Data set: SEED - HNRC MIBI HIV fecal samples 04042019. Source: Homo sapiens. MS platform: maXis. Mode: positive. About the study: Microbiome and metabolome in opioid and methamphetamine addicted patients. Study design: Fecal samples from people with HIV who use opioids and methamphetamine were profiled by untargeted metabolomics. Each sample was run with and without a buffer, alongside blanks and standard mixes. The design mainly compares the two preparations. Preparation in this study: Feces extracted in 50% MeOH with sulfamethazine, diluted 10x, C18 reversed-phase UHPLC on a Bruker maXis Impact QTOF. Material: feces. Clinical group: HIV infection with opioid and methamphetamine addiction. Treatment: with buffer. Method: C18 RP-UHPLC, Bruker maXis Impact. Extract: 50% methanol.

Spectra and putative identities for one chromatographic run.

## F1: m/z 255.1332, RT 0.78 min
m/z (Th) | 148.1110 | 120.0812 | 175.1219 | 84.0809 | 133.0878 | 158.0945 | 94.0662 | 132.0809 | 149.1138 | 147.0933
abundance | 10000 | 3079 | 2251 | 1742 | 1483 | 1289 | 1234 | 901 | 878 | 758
Ion C12H19N2O4+, likely [M+H]+ of C12H18N2O4; structure open. (p = 0.91).
Fragment ions: 84.0809 C5H10N+; 120.0812 C8H10N+; 132.0809 C9H10N+; 133.0878 C9H11N+•; 148.1110 C10H14N+; 175.1219 C11H15N2+ (loss of CH4O4)
Chance of each structure for C12H18N2O4 [M+H]+: pyrraline, NC(CCCCn1c(C=O)ccc1CO)C(=O)O, p=30%; something else, p=70%

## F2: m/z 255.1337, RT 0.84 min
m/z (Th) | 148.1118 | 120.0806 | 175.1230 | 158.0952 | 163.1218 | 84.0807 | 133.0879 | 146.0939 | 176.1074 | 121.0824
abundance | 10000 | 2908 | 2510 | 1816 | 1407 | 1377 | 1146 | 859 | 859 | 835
Ion C12H19N2O4+, likely [M+H]+ of C12H18N2O4; structure open. (p = 0.90).
Fragment ions: 84.0807 C5H10N+; 120.0806 C8H10N+; 133.0879 C9H11N+•; 148.1118 C10H14N+; 158.0952 C11H12N+ (loss of CH7NO4); 163.1218 C10H15N2+ (loss of C2H4O4); 175.1230 C11H15N2+ (loss of CH4O4); 176.1074 C11H14NO+ (loss of CH5NO3)
Chance of each structure for C12H18N2O4 [M+H]+: pyrraline, NC(CCCCn1c(C=O)ccc1CO)C(=O)O, p=30%; something else, p=70%

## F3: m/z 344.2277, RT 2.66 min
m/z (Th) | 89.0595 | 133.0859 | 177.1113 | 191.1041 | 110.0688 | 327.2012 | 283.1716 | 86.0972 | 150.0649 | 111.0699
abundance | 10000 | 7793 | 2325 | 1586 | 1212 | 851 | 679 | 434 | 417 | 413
heptaethylene glycol, OCCOCCOCCOCCOCCOCCOCCO; C14H30O8, [M+NH4]+. No standard was run. Likely class: Organooxygen compounds. (p = 0.93).
Fragment ions: 89.0595 C4H9O2+ from *CCOCCO; 133.0859 C6H13O3+ from *CCOCCOCCO; 177.1113 C8H17O4+ from *CCOCCOCCOCCO; 327.2012 C14H31O8+ (loss of NH3)
Chance of each structure for C14H30O8 [M+NH4]+: heptaethylene glycol, OCCOCCOCCOCCOCCOCCOCCO, p=93%; something else, p=7%

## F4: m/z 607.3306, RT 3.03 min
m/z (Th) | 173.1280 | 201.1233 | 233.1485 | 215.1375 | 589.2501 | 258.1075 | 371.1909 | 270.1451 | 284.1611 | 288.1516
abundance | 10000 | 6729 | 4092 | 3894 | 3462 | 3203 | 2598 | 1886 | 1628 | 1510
Ion C25H47N6O11+, likely [M+H]+ of C25H46N6O11; structure open. Likely class: Carboxylic acids and derivatives. (p = 0.96).
Fragment ions: 173.1280 C8H17N2O2+; 201.1233 C9H17N2O3+; 215.1375 C10H19N2O3+; 233.1485 C10H21N2O4+; 258.1075 C10H16N3O5+; 288.1516 C7H22N5O7+

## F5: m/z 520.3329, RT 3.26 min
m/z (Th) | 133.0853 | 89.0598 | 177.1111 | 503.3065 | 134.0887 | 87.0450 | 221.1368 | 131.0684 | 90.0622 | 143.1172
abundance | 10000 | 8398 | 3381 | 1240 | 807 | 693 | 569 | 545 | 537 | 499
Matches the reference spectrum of undecaethylene glycol. Formula C22H46O12, ion [M+NH4]+, structure O(CCOCCO)CCOCCOCCOCCOCCOCCOCCOCCOCCO. Class: Organic oxygen compounds > Organooxygen compounds.
Fragment ions: 89.0598 C4H9O2+ from *CCOCCO; 133.0853 C6H13O3+ from *CCOCCOCCO; 177.1111 C8H17O4+ from *CCOCCOCCOCCO; 221.1368 C10H21O5+ from *CCOCCOCCOCCOCCO; 503.3065 C22H47O12+ (loss of NH3)

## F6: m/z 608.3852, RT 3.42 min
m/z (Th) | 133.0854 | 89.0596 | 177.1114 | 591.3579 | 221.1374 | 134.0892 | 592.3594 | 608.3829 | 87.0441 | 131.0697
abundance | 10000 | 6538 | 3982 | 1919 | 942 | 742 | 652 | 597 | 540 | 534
[M+NH4]+ of HO-PEG13-OH (C26H54O14); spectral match. OCCOCCOCCOCCOCCOCCOCCOCCOCCOCCOCCOCCOCCO.
Fragment ions: 87.0441 C4H7O2+; 89.0596 C4H9O2+ from *CCOCCO; 133.0854 C6H13O3+ from *CCOCCOCCO; 177.1114 C8H17O4+ from *CCOCCOCCOCCO; 221.1374 C10H21O5+ from *CCOCCOCCOCCOCCO; 608.3829 C26H58NO14+ precursor

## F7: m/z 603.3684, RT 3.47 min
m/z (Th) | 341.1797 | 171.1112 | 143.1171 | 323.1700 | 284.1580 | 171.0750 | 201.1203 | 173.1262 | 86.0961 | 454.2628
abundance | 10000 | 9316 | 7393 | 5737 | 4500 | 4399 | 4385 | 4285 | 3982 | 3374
Ion C27H51N6O9+, likely [M+H]+ of C27H50N6O9; structure open. Likely class: Carboxylic acids and derivatives. (p = 0.95).
Fragment ions: 86.0961 C5H12N+; 143.1171 C7H15N2O+; 171.0750 C7H11N2O3+; 454.2628 C21H36N5O6+

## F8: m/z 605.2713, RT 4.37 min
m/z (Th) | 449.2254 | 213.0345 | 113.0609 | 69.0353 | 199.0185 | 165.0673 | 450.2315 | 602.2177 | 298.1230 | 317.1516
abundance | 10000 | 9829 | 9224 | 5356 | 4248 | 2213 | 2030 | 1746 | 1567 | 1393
Unassigned.

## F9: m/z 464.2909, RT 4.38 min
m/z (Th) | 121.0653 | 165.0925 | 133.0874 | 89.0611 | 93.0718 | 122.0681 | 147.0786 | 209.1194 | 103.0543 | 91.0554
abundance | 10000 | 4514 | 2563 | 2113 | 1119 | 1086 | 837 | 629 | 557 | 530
No confident match or formula.

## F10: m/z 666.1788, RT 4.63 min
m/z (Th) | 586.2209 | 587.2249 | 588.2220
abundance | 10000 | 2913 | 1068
Unknown.

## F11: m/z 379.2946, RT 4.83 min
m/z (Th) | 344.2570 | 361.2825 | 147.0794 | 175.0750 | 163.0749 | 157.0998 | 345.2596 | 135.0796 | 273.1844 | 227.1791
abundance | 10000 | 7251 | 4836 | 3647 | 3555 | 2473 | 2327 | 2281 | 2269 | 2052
Tentative composition C22H39N2O3+. (p = 0.54).
Fragment ions: 135.0796 C9H11O+; 147.0794 C10H11O+; 157.0998 C12H13+; 163.0749 C10H11O2+; 175.0750 C11H11O2+; 344.2570 C22H34NO2+ (loss of H2O + NH3); 361.2825 C22H37N2O2+ (loss of H2O)

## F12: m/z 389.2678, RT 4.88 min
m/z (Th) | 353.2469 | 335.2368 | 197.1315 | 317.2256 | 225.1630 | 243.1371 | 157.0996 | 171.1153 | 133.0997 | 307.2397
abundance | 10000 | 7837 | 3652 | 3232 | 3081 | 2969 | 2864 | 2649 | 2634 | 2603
Ion formula C24H37O4+; adduct and structure open. Likely class: Steroids and steroid derivatives. (p = 1.00).
Fragment ions: 171.1153 C13H15+; 197.1315 C15H17+; 225.1630 C17H21+; 243.1371 C16H19O2+; 307.2397 C23H31+ (loss of CH6O4); 317.2256 C24H29+ (loss of H8O4); 335.2368 C24H31O+ (loss of 3 H2O); 353.2469 C24H33O2+ (loss of 2 H2O)
